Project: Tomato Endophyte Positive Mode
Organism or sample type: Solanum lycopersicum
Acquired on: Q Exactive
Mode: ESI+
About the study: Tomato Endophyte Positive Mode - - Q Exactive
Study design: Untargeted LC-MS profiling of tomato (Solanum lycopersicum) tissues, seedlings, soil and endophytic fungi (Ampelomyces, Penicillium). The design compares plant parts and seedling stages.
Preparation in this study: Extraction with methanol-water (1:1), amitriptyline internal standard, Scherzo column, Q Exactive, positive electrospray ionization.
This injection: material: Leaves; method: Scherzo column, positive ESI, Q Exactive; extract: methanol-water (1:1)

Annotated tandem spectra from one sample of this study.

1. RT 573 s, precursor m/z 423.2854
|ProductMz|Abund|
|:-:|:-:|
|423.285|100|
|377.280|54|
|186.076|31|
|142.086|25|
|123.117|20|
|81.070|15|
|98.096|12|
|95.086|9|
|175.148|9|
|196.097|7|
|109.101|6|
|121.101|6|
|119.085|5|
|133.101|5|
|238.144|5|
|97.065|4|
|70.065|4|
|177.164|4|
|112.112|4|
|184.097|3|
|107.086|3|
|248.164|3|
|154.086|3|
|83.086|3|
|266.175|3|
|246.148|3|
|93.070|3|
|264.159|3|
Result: Ion formula probably C23H39N2O5+.

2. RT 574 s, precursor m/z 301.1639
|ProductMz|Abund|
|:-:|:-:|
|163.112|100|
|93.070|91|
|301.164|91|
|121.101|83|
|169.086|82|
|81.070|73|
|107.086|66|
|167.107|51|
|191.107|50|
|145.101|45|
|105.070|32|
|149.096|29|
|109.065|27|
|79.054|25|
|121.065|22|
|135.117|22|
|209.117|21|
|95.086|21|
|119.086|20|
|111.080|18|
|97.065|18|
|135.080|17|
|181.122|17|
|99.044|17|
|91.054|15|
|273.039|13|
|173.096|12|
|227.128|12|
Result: Ion formula probably C15H25O6+.

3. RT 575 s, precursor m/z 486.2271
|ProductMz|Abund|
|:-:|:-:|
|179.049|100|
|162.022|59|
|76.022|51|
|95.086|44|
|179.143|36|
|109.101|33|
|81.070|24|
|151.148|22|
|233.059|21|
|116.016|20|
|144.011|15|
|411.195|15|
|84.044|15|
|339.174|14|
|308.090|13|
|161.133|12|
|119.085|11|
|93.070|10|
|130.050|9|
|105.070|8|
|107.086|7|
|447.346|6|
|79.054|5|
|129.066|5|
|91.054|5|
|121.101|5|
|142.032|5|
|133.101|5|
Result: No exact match. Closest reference: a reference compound, CC(C)=CCCC(C)=CCNC(CCC(=O)NC(CS)C(=O)NCC(=O)O)C(=O)O ([M+H]+ 444.2163), shifted by +42.0106 (+C2H2O). (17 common, 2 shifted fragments) Formula C22H35N3O7S, [M+H]+. The link is tentative.

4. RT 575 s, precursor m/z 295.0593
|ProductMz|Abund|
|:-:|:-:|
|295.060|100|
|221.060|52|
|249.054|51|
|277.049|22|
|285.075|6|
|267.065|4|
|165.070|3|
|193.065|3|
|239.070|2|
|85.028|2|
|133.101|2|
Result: Composition C17H11O5+; not identified further.
Ranked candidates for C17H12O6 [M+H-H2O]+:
- O=C(O)C=Cc1cc(O)c2c(c1)C=Cc1cc(O)c(O)cc1O2 6%
- O=C(O)c1cc(-c2ccc(O)c(O)c2)c2cc(O)c(O)cc2c1 5%
- other 89%

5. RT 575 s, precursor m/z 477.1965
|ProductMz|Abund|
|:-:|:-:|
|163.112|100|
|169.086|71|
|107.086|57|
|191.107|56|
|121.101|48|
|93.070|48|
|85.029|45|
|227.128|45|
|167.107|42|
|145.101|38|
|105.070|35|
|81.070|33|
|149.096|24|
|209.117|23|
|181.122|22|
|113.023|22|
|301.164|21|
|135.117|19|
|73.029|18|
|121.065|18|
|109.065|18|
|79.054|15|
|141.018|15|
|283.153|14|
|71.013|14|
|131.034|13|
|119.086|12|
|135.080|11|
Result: Ion C21H33O12+, likely [M+H]+ of C21H32O12; structure open.

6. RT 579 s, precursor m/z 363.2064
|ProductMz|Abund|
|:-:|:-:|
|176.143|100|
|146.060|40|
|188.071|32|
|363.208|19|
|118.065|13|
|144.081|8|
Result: Ion formula probably C23H27N2O2+.

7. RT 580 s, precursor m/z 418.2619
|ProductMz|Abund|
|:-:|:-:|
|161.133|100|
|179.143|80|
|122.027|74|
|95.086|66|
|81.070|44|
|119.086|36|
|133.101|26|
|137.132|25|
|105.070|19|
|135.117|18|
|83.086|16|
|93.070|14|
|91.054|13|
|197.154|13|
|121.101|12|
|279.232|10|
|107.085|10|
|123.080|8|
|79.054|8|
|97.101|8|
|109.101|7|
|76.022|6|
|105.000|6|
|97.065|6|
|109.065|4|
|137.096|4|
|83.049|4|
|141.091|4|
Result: Ion C21H40NO5S+, likely [M+H]+ of C21H39NO5S; structure open.

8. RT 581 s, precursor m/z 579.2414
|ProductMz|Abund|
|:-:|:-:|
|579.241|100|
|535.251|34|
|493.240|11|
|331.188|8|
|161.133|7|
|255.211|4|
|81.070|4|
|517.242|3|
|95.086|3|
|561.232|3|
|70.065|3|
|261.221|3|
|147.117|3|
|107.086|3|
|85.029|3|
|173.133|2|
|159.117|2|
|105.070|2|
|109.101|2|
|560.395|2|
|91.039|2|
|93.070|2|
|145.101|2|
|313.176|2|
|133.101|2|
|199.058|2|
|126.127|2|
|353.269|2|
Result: Ion C27H40NaO12+, likely [M+Na]+ of C27H40O12; structure open.

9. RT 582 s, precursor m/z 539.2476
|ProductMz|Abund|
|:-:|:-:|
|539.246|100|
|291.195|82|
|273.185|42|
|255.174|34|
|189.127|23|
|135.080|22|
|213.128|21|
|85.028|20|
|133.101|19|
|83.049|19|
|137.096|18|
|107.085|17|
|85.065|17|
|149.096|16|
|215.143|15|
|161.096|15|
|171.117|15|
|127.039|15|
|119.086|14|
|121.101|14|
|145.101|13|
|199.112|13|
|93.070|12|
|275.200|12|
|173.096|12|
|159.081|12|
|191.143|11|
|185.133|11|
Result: Composition C27H39O11+; not identified further.

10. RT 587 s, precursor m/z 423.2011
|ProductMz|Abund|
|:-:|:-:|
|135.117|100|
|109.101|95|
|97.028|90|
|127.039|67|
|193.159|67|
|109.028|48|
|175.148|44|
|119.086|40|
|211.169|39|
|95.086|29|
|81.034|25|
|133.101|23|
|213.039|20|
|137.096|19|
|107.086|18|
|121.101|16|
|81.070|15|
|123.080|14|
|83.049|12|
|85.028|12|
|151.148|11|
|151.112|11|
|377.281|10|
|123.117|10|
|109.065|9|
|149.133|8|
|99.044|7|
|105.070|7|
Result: Composition C22H31O8+; not identified further.

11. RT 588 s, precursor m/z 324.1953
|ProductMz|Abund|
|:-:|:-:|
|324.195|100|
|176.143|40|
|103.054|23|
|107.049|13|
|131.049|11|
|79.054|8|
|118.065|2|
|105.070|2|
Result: Composition C21H26NO2+; not identified further.

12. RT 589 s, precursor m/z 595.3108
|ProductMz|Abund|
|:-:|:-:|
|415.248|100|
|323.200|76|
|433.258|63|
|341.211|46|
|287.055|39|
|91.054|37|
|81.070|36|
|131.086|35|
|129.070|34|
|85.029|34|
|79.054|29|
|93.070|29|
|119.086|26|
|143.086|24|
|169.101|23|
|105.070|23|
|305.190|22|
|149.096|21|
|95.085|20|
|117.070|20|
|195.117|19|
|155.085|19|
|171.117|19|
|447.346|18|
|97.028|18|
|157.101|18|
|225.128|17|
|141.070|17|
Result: Composition C31H47O11+; not identified further.
